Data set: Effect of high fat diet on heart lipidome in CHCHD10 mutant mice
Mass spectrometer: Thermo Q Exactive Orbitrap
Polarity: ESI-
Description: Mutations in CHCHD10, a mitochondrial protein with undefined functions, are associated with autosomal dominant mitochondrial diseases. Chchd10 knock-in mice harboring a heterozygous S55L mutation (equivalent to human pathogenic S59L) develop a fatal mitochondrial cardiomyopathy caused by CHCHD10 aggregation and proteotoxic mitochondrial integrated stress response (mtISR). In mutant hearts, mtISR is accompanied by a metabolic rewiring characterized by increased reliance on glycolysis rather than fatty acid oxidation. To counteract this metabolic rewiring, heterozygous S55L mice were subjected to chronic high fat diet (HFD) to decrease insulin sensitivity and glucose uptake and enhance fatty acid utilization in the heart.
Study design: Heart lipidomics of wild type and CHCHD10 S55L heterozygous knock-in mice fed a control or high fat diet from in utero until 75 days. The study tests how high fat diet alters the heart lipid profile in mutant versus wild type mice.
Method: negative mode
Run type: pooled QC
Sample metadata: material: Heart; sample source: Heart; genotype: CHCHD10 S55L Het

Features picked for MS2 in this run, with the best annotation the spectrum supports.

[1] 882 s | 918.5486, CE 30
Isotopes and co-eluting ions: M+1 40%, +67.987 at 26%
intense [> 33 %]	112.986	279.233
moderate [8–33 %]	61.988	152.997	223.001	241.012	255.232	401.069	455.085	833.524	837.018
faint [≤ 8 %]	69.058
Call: Ion formula C48H82NNaO12P-; adduct and structure open. This ion alone may not settle the call. Estimated probability 0.97.
Assigned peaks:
- 279.233 C18H31O2-
- 255.232 C16H31O2-
- 112.986 C2H2NaO4-

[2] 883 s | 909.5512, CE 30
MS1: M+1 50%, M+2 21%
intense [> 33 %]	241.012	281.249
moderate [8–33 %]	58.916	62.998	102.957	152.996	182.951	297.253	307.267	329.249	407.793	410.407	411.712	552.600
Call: PI 18:1_22:5, C49H83O13P, [M-H]-; phosphatidylinositol by its class-specific fragments. Double-bond positions are not determined.
Assigned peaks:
- 329.249 C22H33O2-
- 281.249 C18H33O2-
- 241.012 C6H10O8P-
- 152.996 C3H6O5P-

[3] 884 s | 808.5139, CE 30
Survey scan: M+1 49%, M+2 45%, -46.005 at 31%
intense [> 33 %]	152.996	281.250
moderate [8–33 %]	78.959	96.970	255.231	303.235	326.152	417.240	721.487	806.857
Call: Ion formula C44H75NO10P-; adduct and structure open. Class: Glycerophospholipids. Estimated probability 0.99.
Assigned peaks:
- 417.240 C21H38O6P-
- 326.152 C16H25NO4P-
- 281.250 C18H33O2-
- 152.996 C3H6O5P-
- 96.970 H2O4P-
- 78.959 O3P-

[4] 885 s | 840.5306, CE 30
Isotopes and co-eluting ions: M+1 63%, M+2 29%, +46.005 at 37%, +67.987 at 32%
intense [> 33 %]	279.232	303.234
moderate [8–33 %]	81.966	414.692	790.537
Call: [M+Cl]- of PC 38:6, C46H80NO8P. Estimated probability 0.91.
Assigned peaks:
- 303.234 C20H31O2-
- 279.232 C18H31O2-

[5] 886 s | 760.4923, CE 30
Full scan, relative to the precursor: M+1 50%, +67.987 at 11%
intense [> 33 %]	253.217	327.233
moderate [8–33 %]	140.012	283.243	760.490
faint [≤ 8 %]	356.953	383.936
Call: Head-group and chain ions give phosphatidylethanolamine: PE 16:1_22:6, C43H72NO8P, [M-H]-.
Assigned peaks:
- 760.490 precursor
- 327.233 C22H31O2-
- 283.243 C21H31-
- 253.217 C16H29O2-
- 140.012 C2H7NO4P-

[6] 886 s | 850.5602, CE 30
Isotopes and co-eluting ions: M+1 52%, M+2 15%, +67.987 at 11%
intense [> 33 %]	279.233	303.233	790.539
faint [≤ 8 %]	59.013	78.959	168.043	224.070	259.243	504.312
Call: Fragments are those of a phosphatidylcholine. Mass fits PC 18:2_20:4, C46H80NO8P, as [M+HCOO]-.
Assigned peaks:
- 790.539 C45H77NO8P- (loss of C2H4O2)
- 303.233 C20H31O2-
- 279.233 C18H31O2-
- 259.243 C19H31-
- 224.070 C7H15NO5P-
- 168.043 C4H11NO4P-
- 78.959 O3P-

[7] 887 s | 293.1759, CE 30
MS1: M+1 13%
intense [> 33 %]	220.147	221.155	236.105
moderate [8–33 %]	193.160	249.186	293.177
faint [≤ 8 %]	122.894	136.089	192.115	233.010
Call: Ion formula C17H25O4-; adduct and structure open. Class: Prenol lipids. Estimated probability 1.00.
Assigned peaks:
- 293.177 precursor
- 249.186 C16H25O2- (loss of CO2)
- 236.105 C13H16O4-•
- 221.155 C14H21O2- (loss of C3H4O2)
- 220.147 C14H20O2-•
- 193.160 C13H21O- (loss of C4H4O3)

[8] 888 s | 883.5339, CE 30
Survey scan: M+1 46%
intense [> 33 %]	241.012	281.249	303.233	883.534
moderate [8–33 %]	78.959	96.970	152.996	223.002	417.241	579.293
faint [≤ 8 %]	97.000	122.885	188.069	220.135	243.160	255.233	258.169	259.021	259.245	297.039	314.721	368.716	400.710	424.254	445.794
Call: Level 3: PI 18:1_20:4 | C47H81O13P | [M-H]-.
Assigned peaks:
- 883.534 precursor
- 579.293 C27H48O11P-
- 417.241 C21H38O6P-
- 303.233 C20H31O2-
- 281.249 C18H33O2-
- 241.012 C6H10O8P-
- 223.002 C6H8O7P-
- 152.996 C3H6O5P-
- 96.970 H2O4P-
- 78.959 O3P-
